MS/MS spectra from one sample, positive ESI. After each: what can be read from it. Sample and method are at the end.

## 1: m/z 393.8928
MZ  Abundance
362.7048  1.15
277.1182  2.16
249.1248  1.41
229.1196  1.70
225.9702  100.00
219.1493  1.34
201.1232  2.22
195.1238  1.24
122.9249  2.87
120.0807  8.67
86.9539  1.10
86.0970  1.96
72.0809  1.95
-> No annotation. Retention time: 5.5 min. Energy setting: 30.

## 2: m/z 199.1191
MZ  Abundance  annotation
199.1200  74.07  C8H15N4O2+ (precursor)
182.0927  28.93  C8H12N3O2+ (NH3 lost)
181.1087  100.00  C8H13N4O+ (H2O lost)
172.8076  2.83
171.1489  5.73
171.1238  3.77
155.0814  3.13
154.0974  7.06  C7H12N3O+ (CH3NO lost)
138.1030  7.31  C7H12N3+ (CH3NO2 lost)
137.8520  2.88
112.0757  5.21  C6H10NO+ (C2H5N3O lost)
112.0508  14.73  C4H6N3O+ (C4H9NO lost)
74.0963  8.12  C4H12N+
72.0808  38.79  C4H10N+
70.0652  10.29  C4H8N+
61.0583  2.99
55.0546  4.40  C4H7+
-> Ion formula C8H15N4O2+; adduct and structure open. Retention time: 5.4 min. Energy setting: 30.

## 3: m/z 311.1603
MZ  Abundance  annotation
311.1601  100.00  C15H23N2O5+ (precursor)
293.1479  0.62
269.1501  3.51  C13H21N2O4+ (C2H2O lost)
267.1701  0.75  C14H23N2O3+ (CO2 lost)
265.1539  0.59
224.1285  1.53  C12H18NO3+ (C3H5NO2 lost)
172.0963  0.84  C8H14NO3+
154.0860  2.05  C8H12NO2+
152.0697  0.53
140.0707  13.62  C7H10NO2+
134.0966  0.53
130.0865  6.89  C6H12NO2+
128.1069  1.12  C7H14NO+
126.0915  2.38  C7H12NO+
110.0964  1.20  C7H12N+
102.0911  0.82  C5H12NO+
86.0969  3.56  C5H12N+
85.0651  1.27  C5H9O+
84.0813  13.31  C5H10N+
72.0443  0.73  C3H6NO+
60.0445  1.71  C2H6NO+
-> Likely formula C15H22N2O5 ([M+H]+, ion C15H23N2O5+). Retention time: 5.4 min. Energy setting: 30.
Ranked candidates for C15H22N2O5 [M+H]+: 0.07 COc1cn(CCCCC(NC(C)=O)C(=O)O)c(C)cc1=O (in silico); 0.03 CCc1c(O)c(=O)ccn1CCCCC(NC(C)=O)C(=O)O (in silico); 0.90 none of these

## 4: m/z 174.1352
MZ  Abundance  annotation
174.1355  74.51  C6H16N5O+ (precursor)
157.1086  100.00  C6H13N4O+ (NH3 lost)
156.0659  13.15
140.0823  9.60
137.0026  3.56
131.1292  84.47  C5H15N4+ (HNCO lost)
128.1313  25.22
115.0866  43.97  C5H11N2O+ (CH5N3 lost)
114.1025  33.81  C5H12N3+ (CH4N2O lost)
114.0663  6.65  C4H8N3O+ (C2H8N2 lost)
98.0602  23.73
97.0763  9.40  C5H9N2+ (CH7N3O lost)
84.0453  6.11  C4H6NO+ (C2H10N4 lost)
73.0395  3.57
72.0807  21.42  C4H10N+
60.0558  21.17
-> Likely formula C6H15N5O ([M+H]+, ion C6H16N5O+). Retention time: 5.4 min. Energy setting: 30.
Ranked candidates for C6H15N5O [M+H]+: 0.20 4-(diaminomethylideneamino)butylurea, N=C(N)NCCCCNC(N)=O (in silico); 0.80 none of these

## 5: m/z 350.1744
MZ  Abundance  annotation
209.9837  4.05
201.1234  34.74  C9H17N2O3+
173.1287  100.00  C8H17N2O2+
173.0934  2.05
150.0583  15.00  C5H12NO2S+
136.0766  2.13
133.0315  3.96
128.1072  4.36  C7H14NO+
104.0527  4.43  C4H10NS+
87.0557  8.04  C3H7N2O+
86.0969  28.47  C5H12N+
70.0653  3.51
60.0449  6.04  C2H6NO+
-> Likely formula C14H27N3O5S ([M+H]+, ion C14H28N3O5S+). Likely class: Carboxylic acids and derivatives. Retention time: 5.4 min. Energy setting: 30.
Ranked candidates for C14H27N3O5S [M+H]+: 0.11 Ser-Ile-Met, CCC(C)C(NC(=O)C(N)CO)C(=O)NC(CCSC)C(=O)O; 0.06 Ser-Leu-Met, CSCCC(NC(=O)C(CC(C)C)NC(=O)C(N)CO)C(=O)O; 0.83 none of these

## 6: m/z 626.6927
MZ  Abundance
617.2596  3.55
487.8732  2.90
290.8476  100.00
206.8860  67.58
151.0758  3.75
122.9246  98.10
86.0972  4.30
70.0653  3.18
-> Unknown. Retention time: 5.5 min. Energy setting: 30.

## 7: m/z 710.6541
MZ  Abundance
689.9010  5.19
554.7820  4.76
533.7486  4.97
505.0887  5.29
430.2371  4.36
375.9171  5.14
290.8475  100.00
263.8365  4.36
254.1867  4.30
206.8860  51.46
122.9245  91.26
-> Not annotated. Retention time: 5.5 min. Energy setting: 30.

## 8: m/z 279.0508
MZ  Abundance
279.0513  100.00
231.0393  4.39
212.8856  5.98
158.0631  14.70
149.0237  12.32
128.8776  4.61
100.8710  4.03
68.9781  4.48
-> No confident match or formula. Retention time: 5.5 min. Energy setting: 30.

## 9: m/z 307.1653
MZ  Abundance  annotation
307.1653  100.00  C16H23N2O4+ (precursor)
261.1602  23.00  C15H21N2O2+ (CH2O2 lost)
216.7616  0.80
216.1022  1.36  C13H14NO2+ (C3H9NO2 lost)
178.1595  3.66  C12H20N+
139.9145  1.25
124.8875  1.03
106.0577  1.11
84.0813  4.35  C5H10N+
77.9529  0.79
58.0654  2.01  C3H8N+
55.9831  0.81
-> Ion formula C16H23N2O4+; adduct and structure open. Retention time: 5.5 min. Energy setting: 30.

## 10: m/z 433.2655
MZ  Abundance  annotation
433.2631  7.18  C19H37N4O7+ (precursor)
415.2562  5.18  C19H35N4O6+ (H2O lost)
397.2442  11.94  C19H33N4O5+ (2 H2O lost)
350.0886  5.97
320.1815  12.57  C13H26N3O6+
302.1706  11.55  C13H24N3O5+
284.1604  46.85  C13H22N3O4+
233.1497  91.50  C10H21N2O4+
217.1188  77.54  C9H17N2O4+
215.1395  92.82  C10H19N2O3+
201.1238  17.30  C9H17N2O3+
199.1066  4.78
189.1057  7.90
189.0874  13.66  C7H13N2O4+
187.1445  11.10  C9H19N2O2+
183.1129  9.88  C9H15N2O2+
173.1286  13.56  C8H17N2O2+
171.0760  4.88  C7H11N2O3+
169.1335  5.23  C9H17N2O+
161.0924  12.06  C6H13N2O3+
143.0818  8.75  C6H11N2O2+
132.1021  21.97  C6H14NO2+
120.0812  19.25  C8H10N+
116.0705  9.72  C5H10NO2+
86.0969  100.00  C5H12N+
74.0601  46.36  C3H8NO+
70.0652  50.78  C4H8N+
58.0654  6.38  C3H8N+
-> Likely formula C19H36N4O7 ([M+H]+, ion C19H37N4O7+). Retention time: 5.6 min. Energy setting: 30.

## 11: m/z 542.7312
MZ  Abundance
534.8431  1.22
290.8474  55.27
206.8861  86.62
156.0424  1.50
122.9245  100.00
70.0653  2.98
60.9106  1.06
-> Unassigned. Retention time: 5.5 min. Energy setting: 30.

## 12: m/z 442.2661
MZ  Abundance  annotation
327.2024  34.86  C15H27N4O4+
299.2082  26.76  C14H27N4O3+
229.1548  75.63  C11H21N2O3+
228.1355  5.07
215.1393  26.49  C10H19N2O3+
214.1186  79.05  C9H16N3O3+
206.8863  12.82
200.1398  6.10  C9H18N3O2+
186.1234  16.97  C8H16N3O2+
182.1690  3.45
169.0966  6.23  C8H13N2O2+
122.9244  22.51
116.0706  23.78  C5H10NO2+
97.1352  3.35
86.0969  50.63  C5H12N+
72.0808  100.00  C4H10N+
70.0652  40.33  C4H8N+
50.0248  2.82
-> Likely formula C20H35N5O6 ([M+H]+, ion C20H36N5O6+). Retention time: 5.4 min. Energy setting: 30.

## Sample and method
Acquired on: Thermo Q Exactive HF hybrid Orbitrap
Study design: Mice of the genetically resistant CBA/J strain were switched for two days to a free L-amino acid diet, a casein diet or vivarium chow, without infection. Small intestinal content metabolomics asks how dietary amino acids change the gut metabolome that supports Salmonella Typhimurium colonization.
Run type: pooled QC
This injection: material: Feces; chromatography: HILIC; XBridge BEH Amide (100 x 2.1mm,2.5um)
Study: Short-term alterations in dietary amino acids override host genetic susceptibility and reveal mechanisms of Salmonella Typhimurium small intestine colonization
Repository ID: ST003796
